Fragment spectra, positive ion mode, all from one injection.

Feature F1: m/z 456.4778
456.4753 (100) [C29H62NO2+ (precursor)]; 400.4149 (62) [C25H54NO2+ (C4H8 lost)]; 338.3791 (27) [C23H48N+]; 340.3891 (2); 58.0664 (1); 370.4070 (1); 355.4215 (1)
Annotation: The ion is C29H62NO2+. RT 8.6 min.

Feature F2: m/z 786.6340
786.6318 (100) [C45H89NO7P+ (precursor)]; 395.3521 (28) [C25H47O3+]; 392.2919 (12) [C20H43NO4P+]; 645.6155 (10) [C43H81O3+]; 397.3668 (3) [C25H49O3+]; 339.2838 (2); 518.3537 (2); 390.2739 (2); 448.3546 (2) [C24H51NO4P+]; 184.0739 (2) [C5H15NO4P+];
768.6274 (1) [C45H87NO6P+ (H2O lost)]; 294.3156 (1) [C20H40N+]; 624.6335 (1); 466.3195 (1); 307.3024 (1); 784.1588 (1); 420.3282 (1); 369.3451 (1); 367.3130 (1); 423.3883 (1)
Annotation: The ion is C45H89NO7P+. RT 8.7 min.

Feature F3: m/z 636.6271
618.6194 (100) [C41H80NO2+ (H2O lost)]; 264.2682 (33) [C18H34N+]; 636.6281 (32) [C41H82NO3+ (precursor)]; 600.6059 (9) [C41H78NO+ (2 H2O lost)]; 282.2792 (5) [C18H36NO+]; 250.2505 (4); 252.2654 (2)
Annotation: Level 3: Cer 18:1;O2/23:0 | C41H81NO3 | [M+H]+. Double-bond positions are not determined. RT 8.7 min.

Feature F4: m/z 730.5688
730.5784 (100) [C41H81NO7P+ (precursor)]; 339.2882 (35) [C21H39O3+]; 392.2917 (17) [C20H43NO4P+]; 589.5560 (11) [C39H73O3+]; 452.5013 (6); 462.2909 (4); 712.5529 (3); 648.5622 (2); 452.5196 (2) [C31H66N+]; 340.3907 (2);
294.3180 (2); 364.2558 (1); 341.2911 (1); 340.2865 (1); 308.2962 (1); 307.2908 (1); 648.5298 (1)
Annotation: Likely formula C41H80NO7P ([M+H]+, ion C41H81NO7P+). RT 8.8 min.

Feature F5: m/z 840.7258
822.7186 (100) [C50H96NO7+ (H2O lost)]; 840.7297 (55) [C50H98NO8+ (precursor)]; 660.6648 (42) [C44H86NO2+]; 264.2682 (17) [C18H34N+]; 642.6527 (13) [C44H84NO+]; 678.6755 (5) [C44H88NO3+]; 644.6667 (2)
Annotation: Likely formula C50H97NO8 ([M+H]+, ion C50H98NO8+). RT 8.8 min.

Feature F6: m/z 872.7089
872.7090 (100) [C50H99NO8P+ (precursor)]; 184.0726 (17) [C5H15NO4P+]; 869.9230 (4); 608.4637 (2) [C32H67NO7P+]; 124.9998 (2) [C2H6O4P+]; 184.9616 (1); 689.6401 (1); 504.3456 (1); 86.0978 (1)
Annotation: Level 3: PC 42:1 | C50H98NO8P | [M+H]+. Only the total of carbons and double bonds is known. RT 8.8 min.

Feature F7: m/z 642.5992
607.5657 (100) [C39H75O4+ (H2O + NH3 lost)]; 642.6024 (25) [C39H80NO5+ (precursor)]; 341.3047 (23) [C21H41O3+]; 313.2738 (8) [C19H37O3+]; 369.3362 (7) [C23H45O3+]; 625.5744 (3)
Annotation: Level 3: DG 36:0 | C39H76O5 | [M+NH4]+. RT 8.8 min.

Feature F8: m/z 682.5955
682.5960 (100) [C41H80NO6+ (precursor)]; 577.5182 (46) [C37H69O4+]; 409.3306 (42) [C25H45O4+]; 383.3148 (27) [C23H43O4+]; 665.4536 (7); 609.4020 (2); 664.6528 (2); 381.3019 (2) [C23H41O4+]; 265.2586 (1); 553.3386 (1);
549.4935 (1)
Annotation: Likely formula C41H76O6 ([M+NH4]+, ion C41H80NO6+). RT 8.8 min.

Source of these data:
Organism or sample type: Mus musculus
This injection: material: dorsal root ganglia; treatment: high-fat diet; strain: C57BL/6; time: 16 weeks of age
Dataset: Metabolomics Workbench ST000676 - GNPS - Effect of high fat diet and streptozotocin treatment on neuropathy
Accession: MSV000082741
